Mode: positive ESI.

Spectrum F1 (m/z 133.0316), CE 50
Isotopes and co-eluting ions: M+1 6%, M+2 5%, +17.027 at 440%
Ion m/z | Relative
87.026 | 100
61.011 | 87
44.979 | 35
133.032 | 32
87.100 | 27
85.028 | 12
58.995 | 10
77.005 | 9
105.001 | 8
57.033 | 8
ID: Ion formula C5H9O2S+; adduct and structure open. Confidence 1.00. Retention 5.4 min.
Assigned peaks: 44.979 CHS+ (C4H8O2 lost) | 57.033 C3H5O+ (C2H4OS lost) | 58.995 C2H3S+ (C3H6O2 lost) | 61.011 C2H5S+ (C3H4O2 lost) | 77.005 C2H5OS+ (C3H4O lost) | 85.028 C4H5O2+ (CH4S lost) | 87.026 C4H7S+ (CH2O2 lost) | 105.001 C3H5O2S+ (C2H4 lost) | 133.032 C5H9O2S+ (precursor)

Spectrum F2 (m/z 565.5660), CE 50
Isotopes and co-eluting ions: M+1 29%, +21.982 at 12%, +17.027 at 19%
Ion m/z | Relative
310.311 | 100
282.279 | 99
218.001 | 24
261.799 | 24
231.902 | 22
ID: Ion formula C36H73N2O2+; adduct and structure open. Confidence 0.91. Retention 5.4 min.
Ranked candidates for C36H72N2O2 [M+H]+: N-[2-(hexadecanoylamino)ethyl]octadecanamide, CCCCCCCCCCCCCCCCCC(=O)NCCNC(=O)CCCCCCCCCCCCCCC: 18% | N-[4-(hexadecanoylamino)butyl]hexadecanamide, CCCCCCCCCCCCCCCC(=O)NCCCCNC(=O)CCCCCCCCCCCCCCC: 4% | none of these: 78%
Assigned peaks: 282.279 C18H36NO+ | 310.311 C20H40NO+

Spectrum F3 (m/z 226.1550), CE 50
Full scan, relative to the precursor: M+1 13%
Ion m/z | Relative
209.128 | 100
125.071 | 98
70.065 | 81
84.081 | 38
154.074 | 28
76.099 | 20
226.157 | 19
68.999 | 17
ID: Ion formula C11H20N3O2+; adduct and structure open. Likely class: Carboxylic acids and derivatives. Confidence 0.99. Retention 5.4 min.
Assigned peaks: 70.065 C4H8N+ | 84.081 C5H10N+ | 125.071 C6H9N2O+ | 154.074 C7H10N2O2+• | 209.128 C11H17N2O2+ (NH3 lost) | 226.157 C11H20N3O2+ (precursor)

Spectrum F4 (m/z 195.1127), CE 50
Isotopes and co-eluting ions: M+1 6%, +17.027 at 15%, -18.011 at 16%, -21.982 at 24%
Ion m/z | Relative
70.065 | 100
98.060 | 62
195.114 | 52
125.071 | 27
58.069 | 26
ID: Ion formula C10H15N2O2+; adduct and structure open. Confidence 0.98. Retention 5.4 min.
Assigned peaks: 70.065 C4H8N+ | 98.060 C5H8NO+ (C5H7NO lost) | 125.071 C6H9N2O+ (C4H6O lost) | 195.114 C10H15N2O2+ (precursor)

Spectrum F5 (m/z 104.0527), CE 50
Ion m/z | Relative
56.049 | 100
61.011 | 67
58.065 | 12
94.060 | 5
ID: Likely formula C4H9NS ([M+H]+, ion C4H10NS+). Confidence 0.94. Retention 5.4 min.
Ranked candidates for C4H9NS [M+H]+: CSCCC=N (in silico): 17% | 1-(methylsulfanylmethyl)aziridine, CSCN1CC1: 10% | N-(methylsulfanylmethyl)ethenamine, C=CNCSC: 5% | none of these: 68%
Assigned peaks: 56.049 C3H6N+ (CH4S lost) | 58.065 C3H8N+ (CH2S lost) | 61.011 C2H5S+ (C2H5N lost)

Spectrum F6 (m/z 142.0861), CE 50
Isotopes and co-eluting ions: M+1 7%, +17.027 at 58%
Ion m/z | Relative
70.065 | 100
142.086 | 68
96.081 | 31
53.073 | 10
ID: Ion formula C7H12NO2+; adduct and structure open. Confidence 0.99. Retention 5.4 min.
Assigned peaks: 70.065 C4H8N+ (C3H4O2 lost) | 96.081 C6H10N+ (CH2O2 lost) | 142.086 C7H12NO2+ (precursor)

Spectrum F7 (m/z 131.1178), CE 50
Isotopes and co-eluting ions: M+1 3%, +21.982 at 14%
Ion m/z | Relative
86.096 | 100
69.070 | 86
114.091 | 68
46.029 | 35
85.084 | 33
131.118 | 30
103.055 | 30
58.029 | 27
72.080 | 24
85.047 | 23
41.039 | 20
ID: Likely formula C6H14N2O ([M+H]+, ion C6H15N2O+). Confidence 0.97. Retention 5.4 min.
Ranked candidates for C6H14N2O [M+H]+: N-(5-aminopentyl)formamide, NCCCCCNC=O: 45% | none of these: 55%
Assigned peaks: 41.039 C3H5+ (C3H10N2O lost) | 46.029 CH4NO+ (C5H11N lost) | 58.029 C2H4NO+ (C4H11N lost) | 69.070 C5H9+ (CH6N2O lost) | 72.080 C4H10N+ (C2H5NO lost) | 86.096 C5H12N+ (CH3NO lost) | 114.091 C6H12NO+ (NH3 lost) | 131.118 C6H15N2O+ (precursor)

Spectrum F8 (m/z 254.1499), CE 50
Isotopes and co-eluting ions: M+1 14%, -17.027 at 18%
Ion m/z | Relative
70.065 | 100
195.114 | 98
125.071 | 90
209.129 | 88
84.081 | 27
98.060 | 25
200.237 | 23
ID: Ion formula C12H20N3O3+; adduct and structure open. Confidence 0.92. Retention 5.4 min.
Assigned peaks: 70.065 C4H8N+ | 84.081 C5H10N+ | 98.060 C5H8NO+ | 125.071 C6H9N2O+ | 195.114 C10H15N2O2+ (C2H5NO lost) | 209.129 C11H17N2O2+ (CH3NO lost)

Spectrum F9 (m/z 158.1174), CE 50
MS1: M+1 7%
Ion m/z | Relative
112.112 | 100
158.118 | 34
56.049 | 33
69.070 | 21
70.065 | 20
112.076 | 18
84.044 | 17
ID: Likely formula C8H15NO2 ([M+H]+, ion C8H16NO2+). Likely class: Carboxylic acids and derivatives. Confidence 0.83. Retention 5.4 min.
Ranked candidates for C8H15NO2 [M+H]+: 2-(ethenylamino)-4-methylpentanoic acid, C=CNC(CC(C)C)C(=O)O: 15% | 2-methyl-4-(2-methylpropyl)-1,3-oxazolidin-5-one, CC(C)CC1NC(C)OC1=O: 9% | 2-(pentylideneamino)propanoic acid, CCCCC=NC(C)C(=O)O: 6% | C=CNC(C(=O)O)C(C)CC (in silico): 5% | none of these: 65%
Assigned peaks: 56.049 C3H6N+ | 69.070 C5H9+ (C3H7NO2 lost) | 70.065 C4H8N+ (C4H8O2 lost) | 84.044 C4H6NO+ (C4H10O lost) | 112.076 C6H10NO+ (C2H6O lost) | 112.112 C7H14N+ (CH2O2 lost) | 158.118 C8H16NO2+ (precursor)

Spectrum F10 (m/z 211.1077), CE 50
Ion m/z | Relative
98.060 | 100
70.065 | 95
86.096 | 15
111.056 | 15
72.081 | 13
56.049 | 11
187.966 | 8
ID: Ion formula C10H15N2O3+; adduct and structure open. Confidence 0.99. Retention 5.4 min.
Ranked candidates for C10H14N2O3 [M+H]+: Cyclic-Pro-hyp, O=C1C2CC(O)CN2C(=O)C2CCCN12: 11% | none of these: 89%
Assigned peaks: 56.049 C3H6N+ | 70.065 C4H8N+ | 72.081 C4H10N+ | 86.096 C5H12N+ | 98.060 C5H8NO+ | 111.056 C5H7N2O+

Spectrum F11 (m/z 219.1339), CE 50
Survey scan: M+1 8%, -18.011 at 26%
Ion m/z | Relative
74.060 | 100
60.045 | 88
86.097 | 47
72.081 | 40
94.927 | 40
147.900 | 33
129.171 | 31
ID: Likely formula C9H18N2O4 ([M+H]+, ion C9H19N2O4+). Likely class: Carboxylic acids and derivatives. Confidence 0.96. Retention 5.4 min.
Assigned peaks: 60.045 C2H6NO+ | 72.081 C4H10N+ | 74.060 C3H8NO+ | 86.097 C5H12N+

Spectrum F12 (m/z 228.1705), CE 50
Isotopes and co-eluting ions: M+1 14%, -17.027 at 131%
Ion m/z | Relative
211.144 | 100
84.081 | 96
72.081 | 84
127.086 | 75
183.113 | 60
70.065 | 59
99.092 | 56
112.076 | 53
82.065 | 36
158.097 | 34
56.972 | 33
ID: Ion formula C11H22N3O2+; adduct and structure open. Confidence 0.97. Retention 5.4 min.
Assigned peaks: 70.065 C4H8N+ | 72.081 C4H10N+ | 82.065 C5H8N+ | 84.081 C5H10N+ | 99.092 C5H11N2+ | 112.076 C6H10NO+ | 127.086 C6H11N2O+ | 183.113 C9H15N2O2+ (C2H7N lost) | 211.144 C11H19N2O2+ (NH3 lost)

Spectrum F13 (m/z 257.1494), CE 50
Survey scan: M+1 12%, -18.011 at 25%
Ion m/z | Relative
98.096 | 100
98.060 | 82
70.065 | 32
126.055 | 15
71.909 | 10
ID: Likely formula C12H20N2O4 ([M+H]+, ion C12H21N2O4+). Confidence 0.89. Retention 5.4 min.
Assigned peaks: 70.065 C4H8N+ | 98.060 C5H8NO+ | 98.096 C6H12N+ | 126.055 C6H8NO2+

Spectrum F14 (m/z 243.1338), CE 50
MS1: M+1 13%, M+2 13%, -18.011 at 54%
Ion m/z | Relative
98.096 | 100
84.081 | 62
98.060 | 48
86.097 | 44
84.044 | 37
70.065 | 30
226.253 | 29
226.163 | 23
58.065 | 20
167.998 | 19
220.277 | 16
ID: Ion formula C11H19N2O4+; adduct and structure open. Confidence 0.99. Retention 5.4 min.
Assigned peaks: 58.065 C3H8N+ | 70.065 C4H8N+ | 84.044 C4H6NO+ | 84.081 C5H10N+ | 86.097 C5H12N+ | 98.060 C5H8NO+ | 98.096 C6H12N+

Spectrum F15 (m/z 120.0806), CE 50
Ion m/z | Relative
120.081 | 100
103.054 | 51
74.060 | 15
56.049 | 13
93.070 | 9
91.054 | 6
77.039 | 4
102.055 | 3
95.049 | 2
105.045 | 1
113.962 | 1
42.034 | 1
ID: Ion formula C8H10N+; adduct and structure open. May be an in-source fragment. Confidence 1.00. Retention 5.4 min.
Assigned peaks: 56.049 C3H6N+ (C5H4 lost) | 77.039 C6H5+ (C2H5N lost) | 91.054 C7H7+ (CH3N lost) | 93.070 C7H9+ (HCN lost) | 103.054 C8H7+ (NH3 lost) | 120.081 C8H10N+ (precursor)

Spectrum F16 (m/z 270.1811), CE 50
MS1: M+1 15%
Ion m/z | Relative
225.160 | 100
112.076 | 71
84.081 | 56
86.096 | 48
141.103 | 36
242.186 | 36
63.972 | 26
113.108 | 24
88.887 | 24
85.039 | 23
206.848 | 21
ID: Ion formula C13H24N3O3+; adduct and structure open. Confidence 0.94. Retention 5.4 min.
Assigned peaks: 84.081 C5H10N+ | 85.039 C3H5N2O+ | 86.096 C5H12N+ | 112.076 C6H10NO+ | 113.108 C6H13N2+ | 141.103 C7H13N2O+ | 225.160 C12H21N2O2+ (CH3NO lost) | 242.186 C12H24N3O2+ (CO lost)

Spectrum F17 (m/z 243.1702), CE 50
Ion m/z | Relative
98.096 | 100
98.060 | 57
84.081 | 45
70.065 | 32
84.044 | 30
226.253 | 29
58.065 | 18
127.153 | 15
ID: Ion formula C12H23N2O3+; adduct and structure open. Confidence 0.96. Retention 5.4 min.
Assigned peaks: 58.065 C3H8N+ | 70.065 C4H8N+ | 84.044 C4H6NO+ | 84.081 C5H10N+ | 98.060 C5H8NO+ | 98.096 C6H12N+

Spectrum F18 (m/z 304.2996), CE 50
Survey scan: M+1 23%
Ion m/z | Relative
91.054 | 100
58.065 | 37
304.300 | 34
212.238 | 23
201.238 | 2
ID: Benzododecinium, CCCCCCCCCCCC[N+](C)(C)Cc1ccccc1 or a close isomer (C21H38N, [M]+). Likely class: Benzene and substituted derivatives. Confidence 0.97. Retention 5.4 min.
Ranked candidates for C21H38N [M]+: Benzododecinium, CCCCCCCCCCCC[N+](C)(C)Cc1ccccc1: 97% | none of these: 3%
Assigned peaks: 58.065 C3H8N+ | 91.054 C7H7+ | 212.238 C14H30N+ (C7H8 lost) | 304.300 C21H38N+ (precursor)

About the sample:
Sample origin: Escherichia coli
Instrument: Thermo Orbitrap Exploris 240
This injection: material: culture supernatant; strain: clinical isolate; time: 4 h; dose: 4x MIC
Data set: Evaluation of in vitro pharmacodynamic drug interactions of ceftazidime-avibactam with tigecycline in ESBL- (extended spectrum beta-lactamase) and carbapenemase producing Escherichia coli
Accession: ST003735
